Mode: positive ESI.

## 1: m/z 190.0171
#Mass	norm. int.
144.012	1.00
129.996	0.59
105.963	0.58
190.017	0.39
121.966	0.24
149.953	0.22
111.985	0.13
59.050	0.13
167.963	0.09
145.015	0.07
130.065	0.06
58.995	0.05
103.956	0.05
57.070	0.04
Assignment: Ion C6H8NO4S+, likely [M+H]+ of C6H7NO4S; structure open. RT = 1.4 min.
Chance of each structure for C6H7NO4S [M+H]+: COC(=O)C1=NC(C(=O)O)CS1 (in silico) 0.13 | Lanthionine ketimine, O=C(O)C1=NC(C(=O)O)CSC1 0.10 | O=C(O)CC1N=C(C(=O)O)CS1 0.09 | other 0.68
Assigned peaks: 190.017 = C6H8NO4S+ (precursor) | 144.012 = C5H6NO2S+ | 129.996 = C4H4NO2S+ | 111.985 = C4H2NOS+ | 59.050 = C3H7O+ | 58.995 = C2H3S+

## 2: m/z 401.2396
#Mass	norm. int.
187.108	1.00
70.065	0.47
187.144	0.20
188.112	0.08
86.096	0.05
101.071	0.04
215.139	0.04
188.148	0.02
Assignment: Ion C18H33N4O6+, likely [M+H]+ of C18H32N4O6; structure open. Class: Polypeptides. RT = 1.4 min.
Chance of each structure for C18H32N4O6 [M+H]+: CCC(C)C(NC(=O)C(N)C(C)O)C(=O)N1CCCC1C(=O)NC(C)C(=O)O (in silico) 0.08 | CC(C)CC(NC(=O)C(N)C(C)O)C(=O)N1CCCC1C(=O)NC(C)C(=O)O (in silico) 0.06 | other 0.86
Assigned peaks: 187.144 = C9H19N2O2+ | 187.108 = C8H15N2O3+ | 101.071 = C4H9N2O+ | 86.096 = C5H12N+ | 70.065 = C4H8N+

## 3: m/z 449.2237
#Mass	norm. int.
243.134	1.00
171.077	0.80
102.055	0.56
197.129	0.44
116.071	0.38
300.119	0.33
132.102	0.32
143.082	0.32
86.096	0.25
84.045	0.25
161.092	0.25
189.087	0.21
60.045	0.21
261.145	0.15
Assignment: Ion C18H33N4O9+, likely [M+H]+ of C18H32N4O9; structure open. RT = 1.4 min.
Chance of each structure for C18H32N4O9 [M+H]+: CC(C)CC(NC(=O)C(CCC(=O)O)NC(=O)C(NC(=O)C(N)CO)C(C)O)C(=O)O (in silico) 0.12 | CCC(C)C(NC(=O)C(CCC(=O)O)NC(=O)C(NC(=O)C(N)CO)C(C)O)C(=O)O (in silico) 0.03 | other 0.85
Assigned peaks: 300.119 = C12H18N3O6+ | 261.145 = C11H21N2O5+ | 243.134 = C11H19N2O4+ | 197.129 = C10H17N2O2+ | 189.087 = C7H13N2O4+ | 171.077 = C7H11N2O3+ | 161.092 = C6H13N2O3+ | 143.082 = C6H11N2O2+ | 132.102 = C6H14NO2+ | 116.071 = C5H10NO2+ | 102.055 = C4H8NO2+ | 86.096 = C5H12N+ | 84.045 = C4H6NO+ | 60.045 = C2H6NO+

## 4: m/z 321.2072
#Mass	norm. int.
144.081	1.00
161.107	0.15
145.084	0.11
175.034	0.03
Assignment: Composition C20H25N4+; not identified further. Class: Indoles and derivatives. RT = 1.5 min.
Chance of each structure for C10H12N2 [2M+H]+: Tryptamine, NCCc1c[nH]c2ccccc12 0.30 | other 0.70
Assigned peaks: 161.107 = C10H13N2+ | 144.081 = C10H10N+

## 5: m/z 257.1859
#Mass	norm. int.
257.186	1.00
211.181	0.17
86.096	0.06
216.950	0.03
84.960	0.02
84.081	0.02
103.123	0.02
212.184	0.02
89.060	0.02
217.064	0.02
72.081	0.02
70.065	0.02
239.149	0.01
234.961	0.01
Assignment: Composition C13H25N2O3+; not identified further. Class: Carboxylic acids and derivatives. RT = 1.5 min.
Assigned peaks: 257.186 = C13H25N2O3+ (precursor) | 211.181 = C12H23N2O+ | 103.123 = C5H15N2+ | 86.096 = C5H12N+ | 84.081 = C5H10N+ | 72.081 = C4H10N+ | 70.065 = C4H8N+

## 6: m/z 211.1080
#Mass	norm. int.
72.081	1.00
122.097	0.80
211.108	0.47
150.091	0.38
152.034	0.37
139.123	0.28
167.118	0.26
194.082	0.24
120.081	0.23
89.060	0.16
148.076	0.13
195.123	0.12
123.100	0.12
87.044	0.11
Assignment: Composition C10H15N2O3+; not identified further. RT = 1.5 min.
Assigned peaks: 211.108 = C10H15N2O3+ (precursor) | 194.082 = C10H12NO3+ | 167.118 = C9H15N2O+ | 152.034 = C7H6NO3+ | 150.091 = C9H12NO+ | 148.076 = C9H10NO+ | 139.123 = C8H15N2+ | 122.097 = C8H12N+ | 120.081 = C8H10N+ | 89.060 = C4H9O2+ | 87.044 = C4H7O2+ | 72.081 = C4H10N+

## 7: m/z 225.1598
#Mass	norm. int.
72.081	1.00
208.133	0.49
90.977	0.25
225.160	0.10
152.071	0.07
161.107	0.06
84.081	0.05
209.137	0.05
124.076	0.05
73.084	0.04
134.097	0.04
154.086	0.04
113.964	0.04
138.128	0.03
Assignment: Composition C12H21N2O2+; not identified further. RT = 1.5 min.
Assigned peaks: 225.160 = C12H21N2O2+ (precursor) | 208.133 = C12H18NO2+ | 161.107 = C10H13N2+ | 152.071 = C8H10NO2+ | 134.097 = C9H12N+ | 124.076 = C7H10NO+ | 84.081 = C5H10N+ | 72.081 = C4H10N+

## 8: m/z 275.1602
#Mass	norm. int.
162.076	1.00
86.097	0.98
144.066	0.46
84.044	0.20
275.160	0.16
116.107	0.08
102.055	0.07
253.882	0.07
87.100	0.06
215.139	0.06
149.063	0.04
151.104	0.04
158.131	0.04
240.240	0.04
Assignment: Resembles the [M+H]+ spectrum of Isoleucylglutamate (CCC(C)C(N)C(=O)NC(CCC(=O)O)C(=O)O, m/z 261.1445); the precursor differs by +CH2. Formula C12H22N2O5, [M+H]+. The scaffold is a hypothesis. RT = 1.6 min.
Assigned peaks: 275.160 = C12H23N2O5+ (precursor) | 215.139 = C10H19N2O3+ | 162.076 = C6H12NO4+ | 144.066 = C6H10NO3+ | 102.055 = C4H8NO2+ | 86.097 = C5H12N+ | 84.044 = C4H6NO+

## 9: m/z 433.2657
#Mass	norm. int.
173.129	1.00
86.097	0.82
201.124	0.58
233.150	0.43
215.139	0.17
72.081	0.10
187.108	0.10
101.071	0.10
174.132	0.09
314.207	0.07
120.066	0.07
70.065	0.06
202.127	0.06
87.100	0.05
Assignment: Ion C19H37N4O7+, likely [M+H]+ of C19H36N4O7; structure open. RT = 1.6 min.
Chance of each structure for C19H36N4O7 [M+H]+: CC(C)CC(NC(=O)C(NC(=O)C(N)C(C)O)C(C)C)C(=O)NC(C(=O)O)C(C)O (in silico) 0.08 | CCC(C)C(NC(=O)C(NC(=O)C(N)C(C)O)C(C)C)C(=O)NC(C(=O)O)C(C)O (in silico) 0.03 | other 0.89
Assigned peaks: 314.207 = C15H28N3O4+ | 233.150 = C10H21N2O4+ | 215.139 = C10H19N2O3+ | 201.124 = C9H17N2O3+ | 187.108 = C8H15N2O3+ | 173.129 = C8H17N2O2+ | 120.066 = C4H10NO3+ | 101.071 = C4H9N2O+ | 86.097 = C5H12N+ | 72.081 = C4H10N+ | 70.065 = C4H8N+

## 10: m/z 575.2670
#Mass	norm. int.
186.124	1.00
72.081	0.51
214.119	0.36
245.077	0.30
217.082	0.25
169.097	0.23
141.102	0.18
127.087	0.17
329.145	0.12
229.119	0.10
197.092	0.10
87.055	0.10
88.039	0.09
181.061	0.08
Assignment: Ion C23H39N6O11+, likely [M+H]+ of C23H38N6O11; structure open. Class: Polypeptides. RT = 1.7 min.
Chance of each structure for C23H38N6O11 [M+H]+: CC(C)C(NC(=O)C(CCC(=O)O)NC(=O)C(CC(=O)O)NC(=O)C(NC(=O)C(N)CC(N)=O)C(C)C)C(=O)O (in silico) 0.21 | other 0.79
Assigned peaks: 245.077 = C9H13N2O6+ | 229.119 = C10H17N2O4+ | 217.082 = C8H13N2O5+ | 214.119 = C9H16N3O3+ | 197.092 = C9H13N2O3+ | 186.124 = C8H16N3O2+ | 181.061 = C8H9N2O3+ | 169.097 = C8H13N2O2+ | 141.102 = C7H13N2O+ | 127.087 = C6H11N2O+ | 88.039 = C3H6NO2+ | 87.055 = C3H7N2O+ | 72.081 = C4H10N+

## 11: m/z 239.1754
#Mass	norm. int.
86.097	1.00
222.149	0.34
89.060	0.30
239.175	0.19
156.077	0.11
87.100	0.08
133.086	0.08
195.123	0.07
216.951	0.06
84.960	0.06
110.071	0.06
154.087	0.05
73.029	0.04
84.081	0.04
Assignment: Composition C13H23N2O2+; not identified further. RT = 1.7 min.
Assigned peaks: 239.175 = C13H23N2O2+ (precursor) | 222.149 = C13H20NO2+ | 154.087 = C8H12NO2+ | 86.097 = C5H12N+ | 84.081 = C5H10N+ | 73.029 = C3H5O2+

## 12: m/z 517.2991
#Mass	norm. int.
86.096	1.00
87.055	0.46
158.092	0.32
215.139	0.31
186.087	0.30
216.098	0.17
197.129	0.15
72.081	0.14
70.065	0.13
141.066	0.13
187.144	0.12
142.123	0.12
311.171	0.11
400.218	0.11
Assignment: Ion C22H41N6O8+, likely [M+H]+ of C22H40N6O8; structure open. Class: Carboxylic acids and derivatives. RT = 1.8 min.
Chance of each structure for C22H40N6O8 [M+H]+: CC(C)CC(N)C(=O)NC(C(=O)NC(CC(N)=O)C(=O)NC(C)C(=O)NC(C(=O)O)C(C)C)C(C)O (in silico) 0.10 | other 0.90
Assigned peaks: 400.218 = C17H30N5O6+ | 216.098 = C8H14N3O4+ | 215.139 = C10H19N2O3+ | 197.129 = C10H17N2O2+ | 187.144 = C9H19N2O2+ | 186.087 = C7H12N3O3+ | 158.092 = C6H12N3O2+ | 142.123 = C8H16NO+ | 141.066 = C6H9N2O2+ | 87.055 = C3H7N2O+ | 86.096 = C5H12N+ | 72.081 = C4H10N+ | 70.065 = C4H8N+

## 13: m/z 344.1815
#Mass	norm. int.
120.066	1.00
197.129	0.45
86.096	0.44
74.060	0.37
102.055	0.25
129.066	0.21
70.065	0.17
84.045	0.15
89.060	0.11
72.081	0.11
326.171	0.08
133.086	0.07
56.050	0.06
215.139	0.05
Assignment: Composition C15H26N3O6+; not identified further. RT = 1.8 min.
Assigned peaks: 326.171 = C15H24N3O5+ | 215.139 = C10H19N2O3+ | 197.129 = C10H17N2O2+ | 133.086 = C6H13O3+ | 129.066 = C5H9N2O2+ | 120.066 = C4H10NO3+ | 102.055 = C4H8NO2+ | 89.060 = C4H9O2+ | 86.096 = C5H12N+ | 84.045 = C4H6NO+ | 74.060 = C3H8NO+ | 72.081 = C4H10N+ | 70.065 = C4H8N+ | 56.050 = C3H6N+

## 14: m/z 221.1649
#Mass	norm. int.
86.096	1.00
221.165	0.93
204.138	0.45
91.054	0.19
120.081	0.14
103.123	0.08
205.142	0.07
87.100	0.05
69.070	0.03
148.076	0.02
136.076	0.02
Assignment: Ion C13H21N2O+, likely [M+H]+ of C13H20N2O; structure open. Class: Benzene and substituted derivatives. RT = 1.9 min.
Chance of each structure for C13H20N2O [M+H]+: N-(5-aminopentyl)-2-phenylacetamide, NCCCCCNC(=O)Cc1ccccc1 (in silico) 0.23 | other 0.77
Assigned peaks: 221.165 = C13H21N2O+ (precursor) | 204.138 = C13H18NO+ | 120.081 = C8H10N+ | 103.123 = C5H15N2+ | 91.054 = C7H7+ | 86.096 = C5H12N+

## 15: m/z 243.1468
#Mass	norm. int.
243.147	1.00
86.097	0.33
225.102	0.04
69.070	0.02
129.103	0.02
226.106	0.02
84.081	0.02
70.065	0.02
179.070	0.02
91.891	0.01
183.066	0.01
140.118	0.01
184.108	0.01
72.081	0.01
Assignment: Ion C13H20N2NaO+, likely [M+Na]+ of C13H20N2O; structure open. Class: Benzene and substituted derivatives. This ion alone may not settle the call. RT = 1.9 min.
Assigned peaks: 243.147 = C13H20N2NaO+ (precursor) | 129.103 = C6H13N2O+ | 86.097 = C5H12N+ | 84.081 = C5H10N+ | 72.081 = C4H10N+ | 70.065 = C4H8N+ | 69.070 = C5H9+

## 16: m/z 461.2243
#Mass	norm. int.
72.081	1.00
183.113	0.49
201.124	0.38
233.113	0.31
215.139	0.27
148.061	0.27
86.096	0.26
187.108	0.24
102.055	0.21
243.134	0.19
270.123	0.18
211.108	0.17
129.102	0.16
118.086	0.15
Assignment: Ion C19H33N4O9+, likely [M+H]+ of C19H32N4O9; structure open. Class: Polypeptides. RT = 1.9 min.
Chance of each structure for C19H32N4O9 [M+H]+: CC(C)C(NC(=O)C(CC(=O)O)NC(=O)C(NC(=O)C(N)CCC(=O)O)C(C)C)C(=O)O (in silico) 0.17 | other 0.83
Assigned peaks: 243.134 = C11H19N2O4+ | 233.113 = C9H17N2O5+ | 215.139 = C10H19N2O3+ | 211.108 = C10H15N2O3+ | 201.124 = C9H17N2O3+ | 187.108 = C8H15N2O3+ | 183.113 = C9H15N2O2+ | 148.061 = C5H10NO4+ | 129.102 = C6H13N2O+ | 118.086 = C5H12NO2+ | 102.055 = C4H8NO2+ | 86.096 = C5H12N+ | 72.081 = C4H10N+

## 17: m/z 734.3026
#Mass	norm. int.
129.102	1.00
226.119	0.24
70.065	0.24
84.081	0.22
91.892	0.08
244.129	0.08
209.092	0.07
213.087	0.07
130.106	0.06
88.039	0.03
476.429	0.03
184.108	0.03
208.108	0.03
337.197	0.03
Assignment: Ion C29H48N7O13S+, likely [M+H]+ of C29H47N7O13S; structure open. Class: Polypeptides. RT = 1.9 min.
Chance of each structure for C29H47N7O13S [M+H]+: CSCCC(NC(=O)C(CC(=O)O)NC(=O)C1CCCN1C(=O)C(CCC(=O)O)NC(=O)C(CCCCN)NC(=O)C(N)CC(=O)O)C(=O)O (in silico) 0.10 | CSCCC(NC(=O)C(CC(=O)O)NC(=O)C1CCCN1C(=O)C(CCC(=O)O)NC(=O)C(CC(=O)O)NC(=O)C(N)CCCCN)C(=O)O (in silico) 0.04 | other 0.86
Assigned peaks: 244.129 = C10H18N3O4+ | 226.119 = C10H16N3O3+ | 213.087 = C9H13N2O4+ | 209.092 = C10H13N2O3+ | 129.102 = C6H13N2O+ | 84.081 = C5H10N+ | 70.065 = C4H8N+

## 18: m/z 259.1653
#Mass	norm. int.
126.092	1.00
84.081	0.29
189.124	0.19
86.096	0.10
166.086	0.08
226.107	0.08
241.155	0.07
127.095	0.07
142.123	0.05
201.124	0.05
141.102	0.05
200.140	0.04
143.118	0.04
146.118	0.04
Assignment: Ion C12H23N2O4+, likely [M+H]+ of C12H22N2O4; structure open. Class: Carboxylic acids and derivatives. RT = 1.9 min.
Chance of each structure for C12H22N2O4 [M+H]+: CCCC(=O)NC(CCCCNC(C)=O)C(=O)O (in silico) 0.20 | CCCC(=O)NCCCCC(NC(C)=O)C(=O)O (in silico) 0.04 | other 0.76
Assigned peaks: 241.155 = C12H21N2O3+ | 201.124 = C9H17N2O3+ | 189.124 = C8H17N2O3+ | 166.086 = C9H12NO2+ | 142.123 = C8H16NO+ | 141.102 = C7H13N2O+ | 126.092 = C7H12NO+ | 86.096 = C5H12N+ | 84.081 = C5H10N+

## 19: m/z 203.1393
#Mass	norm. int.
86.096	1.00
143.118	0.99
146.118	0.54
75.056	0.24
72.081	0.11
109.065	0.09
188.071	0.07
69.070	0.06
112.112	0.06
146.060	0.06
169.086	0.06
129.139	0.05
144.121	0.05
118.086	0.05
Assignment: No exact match. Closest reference: Gly-Ile, CCC(C)C(NC(=O)CN)C(=O)O ([M+H]+ 189.1234), shifted by +14.0157 (+CH2). So [M+H]+ of C9H18N2O3. Suggests one more CH2 (methylated form or homolog). The scaffold is a hypothesis. RT = 1.9 min.
Assigned peaks: 146.118 = C7H16NO2+ | 143.118 = C7H15N2O+ | 118.086 = C5H12NO2+ | 86.096 = C5H12N+ | 75.056 = C2H7N2O+ | 72.081 = C4H10N+ | 69.070 = C5H9+

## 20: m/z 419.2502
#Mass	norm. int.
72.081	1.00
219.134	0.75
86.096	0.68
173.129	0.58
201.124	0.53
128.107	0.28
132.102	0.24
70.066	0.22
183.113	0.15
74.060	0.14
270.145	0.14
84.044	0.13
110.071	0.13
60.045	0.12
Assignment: Ion C18H35N4O7+, likely [M+H]+ of C18H34N4O7; structure open. RT = 1.9 min.
Chance of each structure for C18H34N4O7 [M+H]+: CC(C)CC(NC(=O)C(CO)NC(=O)C(NC(=O)C(N)C(C)C)C(C)O)C(=O)O (in silico) 0.08 | CCC(C)C(NC(=O)C(CO)NC(=O)C(NC(=O)C(N)C(C)C)C(C)O)C(=O)O (in silico) 0.05 | other 0.87
Assigned peaks: 270.145 = C12H20N3O4+ | 219.134 = C9H19N2O4+ | 201.124 = C9H17N2O3+ | 183.113 = C9H15N2O2+ | 173.129 = C8H17N2O2+ | 132.102 = C6H14NO2+ | 128.107 = C7H14NO+ | 110.071 = C5H8N3+ | 86.096 = C5H12N+ | 84.044 = C4H6NO+ | 74.060 = C3H8NO+ | 72.081 = C4H10N+ | 70.066 = C4H8N+ | 60.045 = C2H6NO+

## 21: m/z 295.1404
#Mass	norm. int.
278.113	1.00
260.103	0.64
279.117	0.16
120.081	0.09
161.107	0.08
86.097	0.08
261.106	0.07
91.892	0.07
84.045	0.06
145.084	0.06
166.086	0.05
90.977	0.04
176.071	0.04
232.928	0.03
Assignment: Ion C13H19N4O4+, likely [M+NH4]+ of C13H15N3O4; structure open. RT = 1.9 min.
Assigned peaks: 278.113 = C13H16N3O4+ | 260.103 = C13H14N3O3+ | 166.086 = C9H12NO2+ | 161.107 = C10H13N2+ | 120.081 = C8H10N+ | 86.097 = C5H12N+ | 84.045 = C4H6NO+

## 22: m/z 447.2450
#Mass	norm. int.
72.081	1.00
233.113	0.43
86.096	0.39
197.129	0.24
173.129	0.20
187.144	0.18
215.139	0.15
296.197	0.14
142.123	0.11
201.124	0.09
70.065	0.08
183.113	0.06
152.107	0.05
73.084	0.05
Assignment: Ion C19H35N4O8+, likely [M+H]+ of C19H34N4O8; structure open. Class: Polypeptides. RT = 1.9 min.
Chance of each structure for C19H34N4O8 [M+H]+: CCC(C)C(N)C(=O)NC(C(=O)NC(C(=O)NC(CC(=O)O)C(=O)O)C(C)C)C(C)O (in silico) 0.14 | other 0.86
Assigned peaks: 296.197 = C15H26N3O3+ | 233.113 = C9H17N2O5+ | 215.139 = C10H19N2O3+ | 201.124 = C9H17N2O3+ | 197.129 = C10H17N2O2+ | 187.144 = C9H19N2O2+ | 183.113 = C9H15N2O2+ | 173.129 = C8H17N2O2+ | 152.107 = C9H14NO+ | 142.123 = C8H16NO+ | 86.096 = C5H12N+ | 72.081 = C4H10N+ | 70.065 = C4H8N+

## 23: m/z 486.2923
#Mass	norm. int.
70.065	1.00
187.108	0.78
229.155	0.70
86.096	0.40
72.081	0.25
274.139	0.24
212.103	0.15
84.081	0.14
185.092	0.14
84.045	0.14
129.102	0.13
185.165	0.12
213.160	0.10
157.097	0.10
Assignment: Ion C22H40N5O7+, likely [M+H]+ of C22H39N5O7; structure open. Class: Polypeptides. RT = 2.0 min.
Chance of each structure for C22H39N5O7 [M+H]+: CC(C)CC(NC(=O)C(N)C(C)C)C(=O)NC(CO)C(=O)N1CCCC1C(=O)NC(C)C(=O)O 0.11 | CCC(C)C(NC(=O)C(N)C(C)C)C(=O)NC(CO)C(=O)N1CCCC1C(=O)NC(C)C(=O)O (in silico) 0.03 | other 0.86
Assigned peaks: 274.139 = C11H20N3O5+ | 229.155 = C11H21N2O3+ | 213.160 = C11H21N2O2+ | 212.103 = C9H14N3O3+ | 187.108 = C8H15N2O3+ | 185.165 = C10H21N2O+ | 185.092 = C8H13N2O3+ | 157.097 = C7H13N2O2+ | 129.102 = C6H13N2O+ | 86.096 = C5H12N+ | 84.081 = C5H10N+ | 84.045 = C4H6NO+ | 72.081 = C4H10N+ | 70.065 = C4H8N+

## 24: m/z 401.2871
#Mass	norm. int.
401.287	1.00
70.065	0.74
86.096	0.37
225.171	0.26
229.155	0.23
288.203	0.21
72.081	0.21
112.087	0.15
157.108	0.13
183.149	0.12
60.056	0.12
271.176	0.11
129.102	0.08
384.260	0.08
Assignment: Ion C18H37N6O4+, likely [M+H]+ of C18H36N6O4; structure open. Class: Polypeptides. RT = 2.1 min.
Chance of each structure for C18H36N6O4 [M+H]+: Arg-Ile-Ile, CCC(C)C(NC(=O)C(NC(=O)C(N)CCCN=C(N)N)C(C)CC)C(=O)O 0.08 | Arg-Ile-Leu, CCC(C)C(NC(=O)C(N)CCCN=C(N)N)C(=O)NC(CC(C)C)C(=O)O 0.04 | Arg-Leu-Ile, CCC(C)C(NC(=O)C(CC(C)C)NC(=O)C(N)CCCN=C(N)N)C(=O)O 0.04 | other 0.84
Assigned peaks: 401.287 = C18H37N6O4+ (precursor) | 384.260 = C18H34N5O4+ | 288.203 = C12H26N5O3+ | 271.176 = C12H23N4O3+ | 229.155 = C11H21N2O3+ | 225.171 = C11H21N4O+ | 183.149 = C10H19N2O+ | 157.108 = C6H13N4O+ | 129.102 = C6H13N2O+ | 112.087 = C5H10N3+ | 86.096 = C5H12N+ | 72.081 = C4H10N+ | 70.065 = C4H8N+

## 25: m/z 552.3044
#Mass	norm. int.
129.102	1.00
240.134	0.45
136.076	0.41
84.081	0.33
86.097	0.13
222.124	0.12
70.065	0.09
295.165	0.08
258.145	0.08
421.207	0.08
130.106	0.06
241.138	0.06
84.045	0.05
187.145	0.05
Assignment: Ion C26H42N5O8+, likely [M+H]+ of C26H41N5O8; structure open. Class: Polypeptides. RT = 2.1 min.
Chance of each structure for C26H41N5O8 [M+H]+: CCC(C)C(NC(=O)C(Cc1ccc(O)cc1)NC(=O)C(CCCCN)NC(=O)C(N)CCC(=O)O)C(=O)O (in silico) 0.06 | CC(C)CC(NC(=O)C(Cc1ccc(O)cc1)NC(=O)C(CCCCN)NC(=O)C(N)CCC(=O)O)C(=O)O (in silico) 0.05 | other 0.89
Assigned peaks: 295.165 = C15H23N2O4+ | 258.145 = C11H20N3O4+ | 240.134 = C11H18N3O3+ | 222.124 = C11H16N3O2+ | 187.145 = C9H19N2O2+ | 136.076 = C8H10NO+ | 129.102 = C6H13N2O+ | 86.097 = C5H12N+ | 84.081 = C5H10N+ | 84.045 = C4H6NO+ | 70.065 = C4H8N+

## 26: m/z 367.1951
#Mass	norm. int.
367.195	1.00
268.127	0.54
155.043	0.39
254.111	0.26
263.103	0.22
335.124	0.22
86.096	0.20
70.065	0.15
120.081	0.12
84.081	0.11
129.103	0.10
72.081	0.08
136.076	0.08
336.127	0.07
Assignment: Ion C15H28N4NaO5+, likely [M+Na]+ of C15H28N4O5; structure open. RT = 2.1 min.
Assigned peaks: 367.195 = C15H28N4NaO5+ (precursor) | 268.127 = C10H19N3NaO4+ | 254.111 = C9H17N3NaO4+ | 155.043 = C4H8N2NaO3+ | 136.076 = C8H10NO+ | 129.103 = C6H13N2O+ | 120.081 = C8H10N+ | 86.096 = C5H12N+ | 84.081 = C5H10N+ | 72.081 = C4H10N+ | 70.065 = C4H8N+

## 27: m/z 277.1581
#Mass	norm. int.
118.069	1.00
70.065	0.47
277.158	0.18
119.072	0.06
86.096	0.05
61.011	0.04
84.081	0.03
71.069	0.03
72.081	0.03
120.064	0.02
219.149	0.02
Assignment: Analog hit: Met-Leu | CSCCC(N)C(=O)NC(CC(C)C)C(=O)O | [M+H]+ | delta +14.0157 | +CH2. That gives C12H24N2O3S ([M+H]+). Likely change: one more CH2 (methylated form or homolog). RT = 2.1 min.
Assigned peaks: 277.158 = C12H25N2O3S+ (precursor) | 118.069 = C5H12NS+ | 86.096 = C5H12N+ | 84.081 = C5H10N+ | 70.065 = C4H8N+ | 61.011 = C2H5S+

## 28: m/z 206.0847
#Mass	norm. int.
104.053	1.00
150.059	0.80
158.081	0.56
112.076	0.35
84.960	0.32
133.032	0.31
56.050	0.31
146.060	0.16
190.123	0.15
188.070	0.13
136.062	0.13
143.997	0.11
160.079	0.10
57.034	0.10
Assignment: Level 3: C8H15NO3S | [M+H]+ | CCC(=O)NC(CCSC)C(=O)O or isomer. RT = 2.2 min.
Assigned peaks: 160.079 = C7H14NOS+ | 158.081 = C7H12NO3+ | 150.059 = C5H12NO2S+ | 133.032 = C5H9O2S+ | 112.076 = C6H10NO+ | 104.053 = C4H10NS+ | 57.034 = C3H5O+ | 56.050 = C3H6N+

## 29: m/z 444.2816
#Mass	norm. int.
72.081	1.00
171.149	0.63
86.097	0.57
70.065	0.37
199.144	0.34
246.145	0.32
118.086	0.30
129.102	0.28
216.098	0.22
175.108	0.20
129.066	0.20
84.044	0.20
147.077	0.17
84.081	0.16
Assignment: Ion C20H38N5O6+, likely [M+H]+ of C20H37N5O6; structure open. RT = 2.2 min.
Chance of each structure for C20H37N5O6 [M+H]+: CC(NC(=O)C(NC(=O)C(N)C(C)C)C(C)C)C(=O)NCC(=O)NC(C(=O)O)C(C)C (in silico) 0.17 | other 0.83
Assigned peaks: 246.145 = C10H20N3O4+ | 216.098 = C8H14N3O4+ | 199.144 = C10H19N2O2+ | 175.108 = C7H15N2O3+ | 171.149 = C9H19N2O+ | 147.077 = C5H11N2O3+ | 129.102 = C6H13N2O+ | 129.066 = C5H9N2O2+ | 118.086 = C5H12NO2+ | 86.097 = C5H12N+ | 84.081 = C5H10N+ | 84.044 = C4H6NO+ | 72.081 = C4H10N+ | 70.065 = C4H8N+

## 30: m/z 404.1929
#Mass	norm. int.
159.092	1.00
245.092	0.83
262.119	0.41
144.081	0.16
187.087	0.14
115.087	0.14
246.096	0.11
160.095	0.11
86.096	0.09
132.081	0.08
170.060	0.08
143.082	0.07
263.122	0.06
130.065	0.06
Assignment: Ion C19H26N5O5+, likely [M+H]+ of C19H25N5O5; structure open. Class: Polypeptides. RT = 2.2 min.
Chance of each structure for C19H25N5O5 [M+H]+: CC(N)C(=O)NC(C)C(=O)NC(Cc1c[nH]c2ccccc12)C(=O)NCC(=O)O (in silico) 0.22 | other 0.78
Assigned peaks: 262.119 = C13H16N3O3+ | 245.092 = C13H13N2O3+ | 187.087 = C11H11N2O+ | 170.060 = C11H8NO+ | 159.092 = C10H11N2+ | 144.081 = C10H10N+ | 143.082 = C6H11N2O2+ | 132.081 = C9H10N+ | 130.065 = C9H8N+ | 115.087 = C5H11N2O+ | 86.096 = C5H12N+

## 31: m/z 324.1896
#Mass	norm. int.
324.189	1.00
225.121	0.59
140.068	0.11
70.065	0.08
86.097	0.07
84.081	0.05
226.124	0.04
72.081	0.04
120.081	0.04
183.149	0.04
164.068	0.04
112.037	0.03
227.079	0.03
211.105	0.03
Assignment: Ion C14H27N3NaO4+, likely [M+Na]+ of C14H27N3O4; structure open. RT = 2.2 min.
Chance of each structure for C14H27N3O4 [M+Na]+: Leu-Ala-Val, CC(C)CC(N)C(=O)NC(C)C(=O)NC(C(=O)O)C(C)C 0.08 | Ile-Ala-Val, CCC(C)C(N)C(=O)NC(C)C(=O)NC(C(=O)O)C(C)C 0.07 | Ala-Leu-Val, CC(C)CC(NC(=O)C(C)N)C(=O)NC(C(=O)O)C(C)C 0.06 | Ala-Ile-Val, CCC(C)C(NC(=O)C(C)N)C(=O)NC(C(=O)O)C(C)C 0.05 | other 0.74
Assigned peaks: 324.189 = C14H27N3NaO4+ (precursor) | 225.121 = C9H18N2NaO3+ | 211.105 = C8H16N2NaO3+ | 183.149 = C10H19N2O+ | 164.068 = C7H11NNaO2+ | 140.068 = C5H11NNaO2+ | 120.081 = C8H10N+ | 112.037 = C3H7NNaO2+ | 86.097 = C5H12N+ | 84.081 = C5H10N+ | 72.081 = C4H10N+ | 70.065 = C4H8N+

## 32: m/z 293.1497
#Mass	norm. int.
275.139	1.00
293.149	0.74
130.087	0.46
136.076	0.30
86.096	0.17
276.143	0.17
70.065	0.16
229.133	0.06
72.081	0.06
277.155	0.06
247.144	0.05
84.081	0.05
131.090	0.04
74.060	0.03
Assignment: Ion C15H21N2O4+, likely [M+H]+ of C15H20N2O4; structure open. RT = 2.2 min.
Assigned peaks: 293.149 = C15H21N2O4+ (precursor) | 275.139 = C15H19N2O3+ | 247.144 = C14H19N2O2+ | 229.133 = C14H17N2O+ | 136.076 = C8H10NO+ | 130.087 = C6H12NO2+ | 86.096 = C5H12N+ | 84.081 = C5H10N+ | 72.081 = C4H10N+ | 70.065 = C4H8N+

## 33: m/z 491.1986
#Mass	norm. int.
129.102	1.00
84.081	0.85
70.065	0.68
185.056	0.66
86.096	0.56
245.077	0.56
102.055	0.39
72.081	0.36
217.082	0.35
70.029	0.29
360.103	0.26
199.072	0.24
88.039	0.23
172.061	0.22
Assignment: Ion C19H31N4O11+, likely [M+H]+ of C19H30N4O11; structure open. Class: Polypeptides. RT = 2.2 min.
Assigned peaks: 360.103 = C13H18N3O9+ | 245.077 = C9H13N2O6+ | 217.082 = C8H13N2O5+ | 199.072 = C8H11N2O4+ | 185.056 = C7H9N2O4+ | 172.061 = C7H10NO4+ | 129.102 = C6H13N2O+ | 102.055 = C4H8NO2+ | 88.039 = C3H6NO2+ | 86.096 = C5H12N+ | 84.081 = C5H10N+ | 72.081 = C4H10N+ | 70.065 = C4H8N+ | 70.029 = C3H4NO+

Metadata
Species: Homo sapiens
MS platform: Q Exactive
Preparation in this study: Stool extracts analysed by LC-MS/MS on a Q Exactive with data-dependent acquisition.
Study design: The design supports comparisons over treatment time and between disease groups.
Sample metadata: material: feces; clinical group: ulcerative colitis; time: week 1
Dataset: Untargeted Metabolomics Samples UCSD
Tags: untargeted metabolomics, LCMS
